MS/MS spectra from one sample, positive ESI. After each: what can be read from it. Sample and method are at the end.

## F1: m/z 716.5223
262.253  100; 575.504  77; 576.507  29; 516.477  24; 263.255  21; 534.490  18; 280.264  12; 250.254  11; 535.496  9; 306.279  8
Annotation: Fragments are those of a phosphatidylethanolamine. Mass fits PE 34:2, C39H74NO8P, as [M+H]+. Sum composition; the individual chains are not resolved. Observed at 9.9 min.
Fragment ions: 250.254: C17H32N+; 262.253: C18H32N+; 280.264: C18H34NO+; 306.279: C20H36NO+; 516.477: C34H62NO2+; 534.490: C34H64NO3+; 575.504: C37H67O4+

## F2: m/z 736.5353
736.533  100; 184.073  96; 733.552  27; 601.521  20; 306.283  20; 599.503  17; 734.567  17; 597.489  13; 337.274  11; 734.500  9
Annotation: Unknown. Observed at 10.0 min.

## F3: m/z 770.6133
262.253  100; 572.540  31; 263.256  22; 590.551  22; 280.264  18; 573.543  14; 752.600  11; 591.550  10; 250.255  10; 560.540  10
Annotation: Lipid HexCer 38:2;O3 (C44H83NO9, [M+H]+); chains and positions are not fixed. Confidence 0.99. Observed at 11.0 min.
Fragment ions: 262.253: C18H32N+; 280.264: C18H34NO+; 560.540: C37H70NO2+; 572.540: C38H70NO2+; 590.551: C38H72NO3+; 591.550: C42H71O+

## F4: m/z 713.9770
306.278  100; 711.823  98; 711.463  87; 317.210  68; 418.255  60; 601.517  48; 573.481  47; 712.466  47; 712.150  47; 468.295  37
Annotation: Unknown. Observed at 11.5 min.

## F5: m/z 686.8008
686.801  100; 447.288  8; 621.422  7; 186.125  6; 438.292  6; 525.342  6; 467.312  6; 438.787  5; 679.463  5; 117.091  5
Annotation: No annotation. Observed at 11.7 min.

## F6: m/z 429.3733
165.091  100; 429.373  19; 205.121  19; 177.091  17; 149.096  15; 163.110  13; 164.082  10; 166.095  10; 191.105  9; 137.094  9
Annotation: Ion formula C29H49O2+; adduct and structure open. Likely class: Prenol lipids. Confidence 0.98. Observed at 13.2 min.
Fragment ions: 149.096: C10H13O+; 165.091: C10H13O2+; 177.091: C11H13O2+; 205.121: C13H17O2+; 429.373: precursor
Possible structures for C29H48O2 [M+H]+ (probability): Cc1c(C)c2c(c(C)c1O)CCC(C)(C=CCC(C)CCCC(C)CCCC(C)C)O2, p=0.26; not listed, p=0.74

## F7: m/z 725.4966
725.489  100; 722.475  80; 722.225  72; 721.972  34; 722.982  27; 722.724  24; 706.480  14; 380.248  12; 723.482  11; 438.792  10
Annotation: No confident match or formula. Observed at 12.3 min.

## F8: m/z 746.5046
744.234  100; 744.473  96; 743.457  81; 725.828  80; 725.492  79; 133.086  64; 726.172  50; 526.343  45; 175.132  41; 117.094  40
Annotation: No confident match or formula. Observed at 12.4 min.

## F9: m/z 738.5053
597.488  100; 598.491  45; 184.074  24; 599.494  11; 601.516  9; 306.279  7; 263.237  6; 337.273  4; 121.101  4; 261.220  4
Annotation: Ion formula C41H73NO8P+; adduct and structure open. Likely class: Glycerophospholipids. Confidence 1.00. Observed at 10.1 min.
Fragment ions: 184.074: C5H15NO4P+; 263.237: C18H31O+; 306.279: C20H36NO+; 337.273: C21H37O3+; 597.488: C39H65O4+

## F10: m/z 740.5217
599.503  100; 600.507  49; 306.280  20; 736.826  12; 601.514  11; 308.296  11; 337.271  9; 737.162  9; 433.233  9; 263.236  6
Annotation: Level 3: PE 36:4 | C41H74NO8P | [M+H]+. Sum composition; the individual chains are not resolved. Observed at 11.0 min.
Fragment ions: 263.236: C18H31O+; 306.280: C20H36NO+; 308.296: C20H38NO+; 599.503: C39H67O4+

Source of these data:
Source given for the study: food metagenome
Instrument: maXis
Material: food
Extract: ethanol-water
Method: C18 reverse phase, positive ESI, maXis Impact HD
Study: GFOP - Food - Plate1-26;28
